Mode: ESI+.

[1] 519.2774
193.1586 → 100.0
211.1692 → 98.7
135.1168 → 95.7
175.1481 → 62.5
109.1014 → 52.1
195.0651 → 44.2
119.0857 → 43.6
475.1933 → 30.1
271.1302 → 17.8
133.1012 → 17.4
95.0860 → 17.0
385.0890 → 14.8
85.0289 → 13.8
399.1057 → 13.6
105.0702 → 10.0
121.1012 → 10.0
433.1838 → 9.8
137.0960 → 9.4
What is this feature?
Ion C25H43O11+, likely [M+H]+ of C25H42O11; structure open. Class: Fatty Acyls. Confidence 0.93. RT = 3.5 min.
Fragment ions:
- 85.0289 = C4H5O2+
- 95.0860 = C7H11+
- 105.0702 = C8H9+
- 109.1014 = C8H13+
- 119.0857 = C9H11+
- 121.1012 = C9H13+
- 133.1012 = C10H13+
- 135.1168 = C10H15+
- 137.0960 = C9H13O+
- 175.1481 = C13H19+
- 193.1586 = C13H21O+
- 195.0651 = C10H11O4+
- 211.1692 = C13H23O2+

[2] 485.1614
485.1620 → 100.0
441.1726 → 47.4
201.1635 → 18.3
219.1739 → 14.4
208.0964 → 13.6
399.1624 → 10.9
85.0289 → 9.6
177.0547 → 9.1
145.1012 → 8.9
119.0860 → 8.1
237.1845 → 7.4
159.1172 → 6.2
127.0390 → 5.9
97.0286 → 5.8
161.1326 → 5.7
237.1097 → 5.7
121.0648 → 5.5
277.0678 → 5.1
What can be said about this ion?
Ion C20H30NaO12+, likely [M+Na]+ of C20H30O12; structure open. Confidence 0.92. RT = 3.4 min.
Fragment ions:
- 85.0289 = C4H5O2+
- 97.0286 = C5H5O2+
- 119.0860 = C9H11+
- 121.0648 = C8H9O+
- 127.0390 = C6H7O3+
- 145.1012 = C11H13+
- 159.1172 = C12H15+
- 161.1326 = C12H17+
- 177.0547 = C10H9O3+
- 201.1635 = C15H21+
- 219.1739 = C15H23O+
- 237.1097 = C11H18NaO4+
- 237.1845 = C15H25O2+
- 277.0678 = C12H14NaO6+
- 399.1624 = C17H28NaO9+
- 441.1726 = C19H30NaO10+
- 485.1620 = C20H30NaO12+ (precursor)

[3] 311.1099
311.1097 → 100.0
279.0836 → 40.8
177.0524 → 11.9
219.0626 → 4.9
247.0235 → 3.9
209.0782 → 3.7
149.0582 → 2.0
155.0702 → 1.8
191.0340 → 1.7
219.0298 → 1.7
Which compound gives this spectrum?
Ion C13H20NaO7+, likely [M+Na]+ of C13H20O7; structure open. Confidence 0.97. RT = 3.6 min.
Fragment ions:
- 149.0582 = C7H10NaO2+
- 155.0702 = C8H11O3+
- 177.0524 = C8H10NaO3+
- 191.0340 = C10H7O4+
- 209.0782 = C9H14NaO4+
- 219.0626 = C10H12NaO4+
- 279.0836 = C12H16NaO6+
- 311.1097 = C13H20NaO7+ (precursor)

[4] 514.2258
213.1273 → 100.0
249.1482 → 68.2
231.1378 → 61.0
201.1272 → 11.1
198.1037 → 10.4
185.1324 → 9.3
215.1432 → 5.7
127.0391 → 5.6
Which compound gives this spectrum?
Ion C24H36NO11+, likely [M+NH4]+ of C24H32O11; structure open. Confidence 0.97. RT = 3.5 min.
Fragment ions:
- 127.0391 = C6H7O3+
- 185.1324 = C14H17+
- 198.1037 = C14H14O+•
- 201.1272 = C14H17O+
- 213.1273 = C15H17O+
- 215.1432 = C15H19O+
- 231.1378 = C15H19O2+
- 249.1482 = C15H21O3+

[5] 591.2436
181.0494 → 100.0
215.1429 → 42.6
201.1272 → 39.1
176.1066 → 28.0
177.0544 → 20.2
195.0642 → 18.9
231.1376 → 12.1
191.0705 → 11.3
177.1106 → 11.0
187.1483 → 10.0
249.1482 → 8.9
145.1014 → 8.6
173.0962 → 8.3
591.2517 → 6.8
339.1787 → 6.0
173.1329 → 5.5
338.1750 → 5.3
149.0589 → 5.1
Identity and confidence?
The ion is C30H39O12+. Confidence 0.90. RT = 3.6 min.
Fragment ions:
- 145.1014 = C11H13+
- 173.0962 = C12H13O+
- 173.1329 = C13H17+
- 177.0544 = C10H9O3+
- 181.0494 = C9H9O4+
- 187.1483 = C14H19+
- 191.0705 = C11H11O3+
- 201.1272 = C14H17O+
- 215.1429 = C15H19O+
- 231.1376 = C15H19O2+
- 249.1482 = C15H21O3+
- 591.2517 = C30H39O12+ (precursor)

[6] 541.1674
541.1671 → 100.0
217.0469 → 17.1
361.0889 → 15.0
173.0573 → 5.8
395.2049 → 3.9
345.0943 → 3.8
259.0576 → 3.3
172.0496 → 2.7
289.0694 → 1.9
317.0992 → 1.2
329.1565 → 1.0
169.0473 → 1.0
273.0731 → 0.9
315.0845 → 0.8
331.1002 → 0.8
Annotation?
Ion C26H30NaO11+, likely [M+Na]+ of C26H30O11; structure open. Confidence 0.95. RT = 3.5 min.
Fragment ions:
- 169.0473 = C6H10NaO4+
- 172.0496 = C9H9NaO2+•
- 173.0573 = C9H10NaO2+
- 217.0469 = C10H10NaO4+
- 259.0576 = C12H12NaO5+
- 273.0731 = C13H14NaO5+
- 289.0694 = C13H14NaO6+
- 315.0845 = C15H16NaO6+
- 317.0992 = C15H18NaO6+
- 331.1002 = C12H20NaO9+
- 345.0943 = C16H18NaO7+
- 361.0889 = C16H18NaO8+
- 541.1671 = C26H30NaO11+ (precursor)

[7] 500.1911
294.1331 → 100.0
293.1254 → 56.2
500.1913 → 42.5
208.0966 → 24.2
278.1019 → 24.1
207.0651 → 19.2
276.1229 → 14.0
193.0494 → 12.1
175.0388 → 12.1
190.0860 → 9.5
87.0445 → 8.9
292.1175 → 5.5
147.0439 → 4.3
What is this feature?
The ion is best explained as C26H30NO9+. RT = 3.4 min.
Fragment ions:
- 87.0445 = C4H7O2+
- 147.0439 = C9H7O2+
- 175.0388 = C10H7O3+
- 190.0860 = C11H12NO2+
- 193.0494 = C10H9O4+
- 207.0651 = C11H11O4+
- 208.0966 = C11H14NO3+
- 276.1229 = C15H18NO4+
- 278.1019 = C14H16NO5+
- 292.1175 = C15H18NO5+
- 293.1254 = C15H19NO5+•
- 294.1331 = C15H20NO5+
- 500.1913 = C26H30NO9+ (precursor)

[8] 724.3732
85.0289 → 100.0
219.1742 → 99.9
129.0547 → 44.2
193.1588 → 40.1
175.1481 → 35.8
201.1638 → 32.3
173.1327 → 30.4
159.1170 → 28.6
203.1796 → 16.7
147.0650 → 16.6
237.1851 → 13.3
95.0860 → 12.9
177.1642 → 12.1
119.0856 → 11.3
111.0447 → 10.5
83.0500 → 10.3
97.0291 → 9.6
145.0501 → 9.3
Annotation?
Ion C33H58NO16+, likely [M+NH4]+ of C33H54O16; structure open. Class: Prenol lipids. Confidence 0.97. RT = 3.5 min.
Candidates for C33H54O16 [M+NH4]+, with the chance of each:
- CC(C=CC1=C(C)CC(OC2OC(CO)C(O)C(O)C2O)CC1(C)C)=CCOC1OC(COC2OC(C)C(O)C(O)C2O)C(O)C(O)C1O: 14%
- not listed: 86%
Fragment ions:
- 83.0500 = C5H7O+
- 85.0289 = C4H5O2+
- 95.0860 = C7H11+
- 97.0291 = C5H5O2+
- 111.0447 = C6H7O2+
- 119.0856 = C9H11+
- 129.0547 = C6H9O3+
- 145.0501 = C6H9O4+
- 147.0650 = C6H11O4+
- 159.1170 = C12H15+
- 173.1327 = C13H17+
- 175.1481 = C13H19+
- 177.1642 = C13H21+
- 193.1588 = C13H21O+
- 201.1638 = C15H21+
- 203.1796 = C15H23+
- 219.1742 = C15H23O+
- 237.1851 = C15H25O2+

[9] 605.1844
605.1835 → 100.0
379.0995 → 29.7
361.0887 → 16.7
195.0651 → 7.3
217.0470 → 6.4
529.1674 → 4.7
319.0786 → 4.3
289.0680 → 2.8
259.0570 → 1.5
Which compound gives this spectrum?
Ion C27H34NaO14+, likely [M+Na]+ of C27H34O14; structure open. Confidence 0.99. RT = 3.5 min.
Fragment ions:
- 195.0651 = C10H11O4+
- 217.0470 = C10H10NaO4+
- 289.0680 = C13H14NaO6+
- 319.0786 = C14H16NaO7+
- 379.0995 = C16H20NaO9+
- 529.1674 = C25H30NaO11+
- 605.1835 = C27H34NaO14+ (precursor)

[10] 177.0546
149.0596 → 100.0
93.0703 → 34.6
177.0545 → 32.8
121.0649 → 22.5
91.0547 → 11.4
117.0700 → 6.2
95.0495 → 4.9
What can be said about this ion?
The ion is C10H9O3+. Class: Benzofurans. Confidence 1.00. RT = 3.6 min.
Fragment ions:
- 91.0547 = C7H7+
- 93.0703 = C7H9+
- 95.0495 = C6H7O+
- 121.0649 = C8H9O+
- 149.0596 = C9H9O2+
- 177.0545 = C10H9O3+ (precursor)

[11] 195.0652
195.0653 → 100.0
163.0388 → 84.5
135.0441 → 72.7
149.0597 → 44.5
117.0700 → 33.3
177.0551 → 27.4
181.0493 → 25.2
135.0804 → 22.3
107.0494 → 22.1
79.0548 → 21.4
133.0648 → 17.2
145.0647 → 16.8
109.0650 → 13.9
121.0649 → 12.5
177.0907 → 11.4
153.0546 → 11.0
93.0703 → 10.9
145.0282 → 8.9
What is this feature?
The ion is C10H11O4+. Confidence 1.00. RT = 3.4 min.
Fragment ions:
- 79.0548 = C6H7+
- 93.0703 = C7H9+
- 107.0494 = C7H7O+
- 109.0650 = C7H9O+
- 117.0700 = C9H9+
- 121.0649 = C8H9O+
- 133.0648 = C9H9O+
- 135.0441 = C8H7O2+
- 145.0282 = C9H5O2+
- 149.0597 = C9H9O2+
- 153.0546 = C8H9O3+
- 163.0388 = C9H7O3+
- 177.0551 = C10H9O3+
- 181.0493 = C9H9O4+
- 195.0653 = C10H11O4+ (precursor)

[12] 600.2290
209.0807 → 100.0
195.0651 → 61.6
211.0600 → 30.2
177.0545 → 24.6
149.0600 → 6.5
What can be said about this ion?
Ion C27H38NO14+, likely [M+NH4]+ of C27H34O14; structure open. Confidence 0.99. RT = 3.5 min.
Fragment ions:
- 149.0600 = C9H9O2+
- 177.0545 = C10H9O3+
- 195.0651 = C10H11O4+
- 209.0807 = C11H13O4+
- 211.0600 = C10H11O5+

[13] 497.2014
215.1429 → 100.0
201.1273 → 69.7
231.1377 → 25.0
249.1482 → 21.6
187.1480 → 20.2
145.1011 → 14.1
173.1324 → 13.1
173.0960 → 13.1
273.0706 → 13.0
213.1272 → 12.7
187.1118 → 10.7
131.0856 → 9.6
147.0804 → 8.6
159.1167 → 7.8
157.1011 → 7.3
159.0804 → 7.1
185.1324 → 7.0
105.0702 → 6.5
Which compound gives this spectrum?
The ion is C24H33O11+. Confidence 0.92. RT = 3.5 min.
Fragment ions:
- 105.0702 = C8H9+
- 131.0856 = C10H11+
- 145.1011 = C11H13+
- 147.0804 = C10H11O+
- 157.1011 = C12H13+
- 159.0804 = C11H11O+
- 159.1167 = C12H15+
- 173.0960 = C12H13O+
- 173.1324 = C13H17+
- 185.1324 = C14H17+
- 187.1118 = C13H15O+
- 187.1480 = C14H19+
- 201.1273 = C14H17O+
- 213.1272 = C15H17O+
- 215.1429 = C15H19O+
- 231.1377 = C15H19O2+
- 249.1482 = C15H21O3+

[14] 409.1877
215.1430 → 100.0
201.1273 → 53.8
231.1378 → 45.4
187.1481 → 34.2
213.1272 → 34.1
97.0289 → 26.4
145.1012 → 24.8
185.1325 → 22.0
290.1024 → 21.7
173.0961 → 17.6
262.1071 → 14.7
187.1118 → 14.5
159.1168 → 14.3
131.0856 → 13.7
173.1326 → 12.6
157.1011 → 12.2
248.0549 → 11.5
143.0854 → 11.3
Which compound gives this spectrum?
The ion is C21H29O8+. Confidence 0.96. RT = 3.6 min.
Fragment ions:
- 97.0289 = C5H5O2+
- 131.0856 = C10H11+
- 143.0854 = C11H11+
- 145.1012 = C11H13+
- 157.1011 = C12H13+
- 159.1168 = C12H15+
- 173.0961 = C12H13O+
- 173.1326 = C13H17+
- 185.1325 = C14H17+
- 187.1118 = C13H15O+
- 187.1481 = C14H19+
- 201.1273 = C14H17O+
- 213.1272 = C15H17O+
- 215.1430 = C15H19O+
- 231.1378 = C15H19O2+

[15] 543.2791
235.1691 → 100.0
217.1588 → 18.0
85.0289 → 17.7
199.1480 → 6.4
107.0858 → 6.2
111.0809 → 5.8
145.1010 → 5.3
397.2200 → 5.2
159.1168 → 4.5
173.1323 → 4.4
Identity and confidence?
The ion is C27H43O11+. Class: Prenol lipids. Confidence 1.00. RT = 3.6 min.
Fragment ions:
- 85.0289 = C4H5O2+
- 107.0858 = C8H11+
- 111.0809 = C7H11O+
- 145.1010 = C11H13+
- 159.1168 = C12H15+
- 173.1323 = C13H17+
- 199.1480 = C15H19+
- 217.1588 = C15H21O+
- 235.1691 = C15H23O2+

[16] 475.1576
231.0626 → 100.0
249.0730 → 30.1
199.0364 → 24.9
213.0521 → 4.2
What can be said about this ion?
The ion is C22H28NaO10+. Class: Prenol lipids. Confidence 0.98. RT = 3.4 min.
Candidates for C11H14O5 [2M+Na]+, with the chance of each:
- Genipin, COC(=O)C1=COC(O)C2C(CO)=CCC12: 30%
- not listed: 70%
Fragment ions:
- 199.0364 = C10H8NaO3+
- 213.0521 = C11H10NaO3+
- 231.0626 = C11H12NaO4+
- 249.0730 = C11H14NaO5+

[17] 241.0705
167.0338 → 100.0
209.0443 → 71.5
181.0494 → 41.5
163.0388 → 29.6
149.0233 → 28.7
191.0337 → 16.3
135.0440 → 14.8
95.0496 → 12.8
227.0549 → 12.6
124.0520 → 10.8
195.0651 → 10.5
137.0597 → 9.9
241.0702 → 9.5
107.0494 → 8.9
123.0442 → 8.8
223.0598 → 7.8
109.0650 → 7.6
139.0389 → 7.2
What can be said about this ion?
Ion C11H13O6+, likely [M+H]+ of C11H12O6; structure open. Confidence 0.85. RT = 3.4 min.
Fragment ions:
- 95.0496 = C6H7O+
- 107.0494 = C7H7O+
- 109.0650 = C7H9O+
- 123.0442 = C7H7O2+
- 124.0520 = C7H8O2+•
- 135.0440 = C8H7O2+
- 137.0597 = C8H9O2+
- 139.0389 = C7H7O3+
- 149.0233 = C8H5O3+
- 163.0388 = C9H7O3+
- 167.0338 = C8H7O4+
- 181.0494 = C9H9O4+
- 191.0337 = C10H7O4+
- 195.0651 = C10H11O4+
- 209.0443 = C10H9O5+
- 223.0598 = C11H11O5+
- 227.0549 = C10H11O6+
- 241.0702 = C11H13O6+ (precursor)

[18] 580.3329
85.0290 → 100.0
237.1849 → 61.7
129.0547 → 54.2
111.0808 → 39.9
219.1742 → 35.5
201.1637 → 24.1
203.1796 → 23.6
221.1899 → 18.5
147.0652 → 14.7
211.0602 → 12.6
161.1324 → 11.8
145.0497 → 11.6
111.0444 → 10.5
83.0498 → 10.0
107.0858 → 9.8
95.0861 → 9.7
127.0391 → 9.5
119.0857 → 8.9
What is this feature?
Ion C27H50NO12+, likely [M+NH4]+ of C27H46O12; structure open. Confidence 0.98. RT = 3.5 min.
Fragment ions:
- 83.0498 = C5H7O+
- 85.0290 = C4H5O2+
- 95.0861 = C7H11+
- 107.0858 = C8H11+
- 111.0444 = C6H7O2+
- 111.0808 = C7H11O+
- 119.0857 = C9H11+
- 127.0391 = C6H7O3+
- 129.0547 = C6H9O3+
- 145.0497 = C6H9O4+
- 147.0652 = C6H11O4+
- 161.1324 = C12H17+
- 201.1637 = C15H21+
- 203.1796 = C15H23+
- 211.0602 = C10H11O5+
- 219.1742 = C15H23O+
- 221.1899 = C15H25O+
- 237.1849 = C15H25O2+

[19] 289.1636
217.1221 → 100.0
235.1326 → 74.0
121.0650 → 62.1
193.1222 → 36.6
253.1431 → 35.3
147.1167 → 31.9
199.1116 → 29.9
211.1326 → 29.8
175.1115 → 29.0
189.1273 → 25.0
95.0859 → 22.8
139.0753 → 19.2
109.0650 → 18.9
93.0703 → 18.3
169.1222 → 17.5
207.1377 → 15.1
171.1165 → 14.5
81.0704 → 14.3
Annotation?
Ion C14H25O6+, likely [M+H]+ of C14H24O6; structure open. Confidence 0.99. RT = 3.3 min.
Candidates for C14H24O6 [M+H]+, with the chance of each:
- 3,10-dihydroxy-4,9-dimethyldodec-6-enedioic acid, CC(CC=CCC(C)C(O)CC(=O)O)C(O)CC(=O)O: 30%
- not listed: 70%
Fragment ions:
- 81.0704 = C6H9+
- 93.0703 = C7H9+
- 95.0859 = C7H11+
- 109.0650 = C7H9O+
- 121.0650 = C8H9O+
- 139.0753 = C8H11O2+
- 147.1167 = C11H15+
- 169.1222 = C10H17O2+
- 171.1165 = C13H15+
- 175.1115 = C12H15O+
- 189.1273 = C13H17O+
- 193.1222 = C12H17O2+
- 199.1116 = C14H15O+
- 207.1377 = C13H19O2+
- 211.1326 = C12H19O3+
- 217.1221 = C14H17O2+
- 235.1326 = C14H19O3+
- 253.1431 = C14H21O4+

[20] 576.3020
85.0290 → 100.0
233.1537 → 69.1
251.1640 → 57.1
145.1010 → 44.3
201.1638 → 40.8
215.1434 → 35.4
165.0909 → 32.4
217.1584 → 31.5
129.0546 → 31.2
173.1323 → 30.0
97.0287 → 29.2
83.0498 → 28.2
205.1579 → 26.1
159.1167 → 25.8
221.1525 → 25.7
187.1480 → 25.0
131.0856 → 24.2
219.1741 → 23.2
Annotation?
Ion C27H46NO12+, likely [M+NH4]+ of C27H42O12; structure open. Confidence 0.97. RT = 3.6 min.
Fragment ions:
- 83.0498 = C5H7O+
- 85.0290 = C4H5O2+
- 97.0287 = C5H5O2+
- 129.0546 = C6H9O3+
- 131.0856 = C10H11+
- 145.1010 = C11H13+
- 159.1167 = C12H15+
- 165.0909 = C10H13O2+
- 173.1323 = C13H17+
- 187.1480 = C14H19+
- 201.1638 = C15H21+
- 215.1434 = C15H19O+
- 217.1584 = C15H21O+
- 219.1741 = C15H23O+
- 233.1537 = C15H21O2+
- 251.1640 = C15H23O3+

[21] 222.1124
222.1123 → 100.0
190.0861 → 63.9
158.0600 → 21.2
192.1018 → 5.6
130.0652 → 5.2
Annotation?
The ion is C12H16NO3+. Confidence 1.00. RT = 3.5 min.
Fragment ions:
- 130.0652 = C9H8N+
- 158.0600 = C10H8NO+
- 190.0861 = C11H12NO2+
- 192.1018 = C11H14NO2+
- 222.1123 = C12H16NO3+ (precursor)

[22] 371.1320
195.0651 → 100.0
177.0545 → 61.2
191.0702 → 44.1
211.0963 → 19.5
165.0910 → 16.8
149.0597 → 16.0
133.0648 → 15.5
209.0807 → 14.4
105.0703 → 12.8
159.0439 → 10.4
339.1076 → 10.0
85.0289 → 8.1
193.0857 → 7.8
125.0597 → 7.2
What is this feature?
The ion is C17H23O9+. Confidence 1.00. RT = 3.4 min.
Fragment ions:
- 85.0289 = C4H5O2+
- 105.0703 = C8H9+
- 125.0597 = C7H9O2+
- 133.0648 = C9H9O+
- 149.0597 = C9H9O2+
- 159.0439 = C10H7O2+
- 165.0910 = C10H13O2+
- 177.0545 = C10H9O3+
- 191.0702 = C11H11O3+
- 193.0857 = C11H13O3+
- 195.0651 = C10H11O4+
- 209.0807 = C11H13O4+
- 211.0963 = C11H15O4+
- 339.1076 = C16H19O8+

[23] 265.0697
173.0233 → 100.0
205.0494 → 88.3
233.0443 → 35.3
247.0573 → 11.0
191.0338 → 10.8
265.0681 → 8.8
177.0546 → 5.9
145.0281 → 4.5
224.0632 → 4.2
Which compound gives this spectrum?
Best formula C13H12O6 as [M+H]+; not identified further. RT = 3.6 min.
Fragment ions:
- 145.0281 = C9H5O2+
- 177.0546 = C10H9O3+
- 191.0338 = C10H7O4+
- 205.0494 = C11H9O4+
- 233.0443 = C12H9O5+
- 265.0681 = C13H13O6+ (precursor)

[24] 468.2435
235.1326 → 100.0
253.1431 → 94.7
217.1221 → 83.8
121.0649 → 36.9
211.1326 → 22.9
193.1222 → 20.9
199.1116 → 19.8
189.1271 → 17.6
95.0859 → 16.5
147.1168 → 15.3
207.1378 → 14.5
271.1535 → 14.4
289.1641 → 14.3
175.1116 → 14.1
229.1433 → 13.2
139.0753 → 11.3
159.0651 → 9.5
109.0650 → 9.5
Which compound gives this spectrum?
Ion C20H38NO11+, likely [M+NH4]+ of C20H34O11; structure open. Confidence 0.99. RT = 3.3 min.
Fragment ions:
- 95.0859 = C7H11+
- 109.0650 = C7H9O+
- 121.0649 = C8H9O+
- 139.0753 = C8H11O2+
- 147.1168 = C11H15+
- 159.0651 = C7H11O4+
- 175.1116 = C12H15O+
- 189.1271 = C13H17O+
- 193.1222 = C12H17O2+
- 199.1116 = C14H15O+
- 207.1378 = C13H19O2+
- 211.1326 = C12H19O3+
- 217.1221 = C14H17O2+
- 229.1433 = C12H21O4+
- 235.1326 = C14H19O3+
- 253.1431 = C14H21O4+
- 289.1641 = C14H25O6+

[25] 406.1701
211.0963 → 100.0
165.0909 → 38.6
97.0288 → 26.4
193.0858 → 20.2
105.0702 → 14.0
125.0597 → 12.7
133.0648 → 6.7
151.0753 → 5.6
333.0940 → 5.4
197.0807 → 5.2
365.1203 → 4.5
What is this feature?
Ion C17H28NO10+, likely [M+NH4]+ of C17H24O10; structure open. Class: Prenol lipids. Confidence 0.98. RT = 3.4 min.
Fragment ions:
- 97.0288 = C5H5O2+
- 105.0702 = C8H9+
- 125.0597 = C7H9O2+
- 133.0648 = C9H9O+
- 151.0753 = C9H11O2+
- 165.0909 = C10H13O2+
- 193.0858 = C11H13O3+
- 197.0807 = C10H13O4+
- 211.0963 = C11H15O4+

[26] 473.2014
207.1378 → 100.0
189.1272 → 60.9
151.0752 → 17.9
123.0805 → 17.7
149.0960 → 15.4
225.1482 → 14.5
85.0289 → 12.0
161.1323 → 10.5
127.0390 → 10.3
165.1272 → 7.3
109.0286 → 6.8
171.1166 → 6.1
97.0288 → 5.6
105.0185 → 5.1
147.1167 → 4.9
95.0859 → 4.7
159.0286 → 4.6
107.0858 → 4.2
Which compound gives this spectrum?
The ion is C22H33O11+. Confidence 0.99. RT = 3.4 min.
Fragment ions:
- 85.0289 = C4H5O2+
- 95.0859 = C7H11+
- 97.0288 = C5H5O2+
- 105.0185 = C3H5O4+
- 107.0858 = C8H11+
- 109.0286 = C6H5O2+
- 123.0805 = C8H11O+
- 127.0390 = C6H7O3+
- 147.1167 = C11H15+
- 149.0960 = C10H13O+
- 151.0752 = C9H11O2+
- 159.0286 = C6H7O5+
- 161.1323 = C12H17+
- 165.1272 = C11H17O+
- 171.1166 = C13H15+
- 189.1272 = C13H17O+
- 207.1378 = C13H19O2+
- 225.1482 = C13H21O3+

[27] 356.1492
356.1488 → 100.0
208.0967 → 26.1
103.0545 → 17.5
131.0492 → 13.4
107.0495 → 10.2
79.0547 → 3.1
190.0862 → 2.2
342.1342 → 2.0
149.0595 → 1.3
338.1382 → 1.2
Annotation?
Ion C20H22NO5+, likely [M+H]+ of C20H21NO5; structure open. Confidence 0.71. RT = 3.4 min.
Fragment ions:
- 79.0547 = C6H7+
- 103.0545 = C8H7+
- 107.0495 = C7H7O+
- 131.0492 = C9H7O+
- 149.0595 = C9H9O2+
- 190.0862 = C11H12NO2+
- 208.0967 = C11H14NO3+
- 338.1382 = C20H20NO4+
- 342.1342 = C19H20NO5+
- 356.1488 = C20H22NO5+ (precursor)

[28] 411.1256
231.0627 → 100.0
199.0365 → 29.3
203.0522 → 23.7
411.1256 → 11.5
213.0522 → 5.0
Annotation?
Ion C17H24NaO10+, likely [M+Na]+ of C17H24O10; structure open. Confidence 0.99. RT = 3.4 min.
Candidates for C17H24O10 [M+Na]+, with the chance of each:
- COC(=O)C1=COC(OC2OC(CO)C(O)C(O)C2O)C2C1=CCC2(C)O: 10%
- not listed: 90%
Fragment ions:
- 199.0365 = C10H8NaO3+
- 203.0522 = C6H12NaO6+
- 213.0522 = C11H10NaO3+
- 231.0627 = C11H12NaO4+
- 411.1256 = C17H24NaO10+ (precursor)

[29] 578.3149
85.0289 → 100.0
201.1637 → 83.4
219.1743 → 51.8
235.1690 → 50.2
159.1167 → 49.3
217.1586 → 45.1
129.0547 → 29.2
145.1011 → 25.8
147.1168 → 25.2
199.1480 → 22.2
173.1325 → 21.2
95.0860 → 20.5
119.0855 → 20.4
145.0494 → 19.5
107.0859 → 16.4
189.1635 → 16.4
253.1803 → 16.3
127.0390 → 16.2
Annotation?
Ion C27H48NO12+, likely [M+NH4]+ of C27H44O12; structure open. Confidence 0.99. RT = 3.5 min.
Fragment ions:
- 85.0289 = C4H5O2+
- 95.0860 = C7H11+
- 107.0859 = C8H11+
- 119.0855 = C9H11+
- 127.0390 = C6H7O3+
- 129.0547 = C6H9O3+
- 145.0494 = C6H9O4+
- 145.1011 = C11H13+
- 147.1168 = C11H15+
- 159.1167 = C12H15+
- 173.1325 = C13H17+
- 189.1635 = C14H21+
- 199.1480 = C15H19+
- 201.1637 = C15H21+
- 217.1586 = C15H21O+
- 219.1743 = C15H23O+
- 235.1690 = C15H23O2+
- 253.1803 = C15H25O3+

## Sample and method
Species: Stachytarpheta cayennensis
MS platform: Q Exactive
Material: plant
Method: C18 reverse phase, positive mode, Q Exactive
Latitude and longitude as deposited: 21.64 N, 158.05 W
Extract: methanol-water (4:1)
Data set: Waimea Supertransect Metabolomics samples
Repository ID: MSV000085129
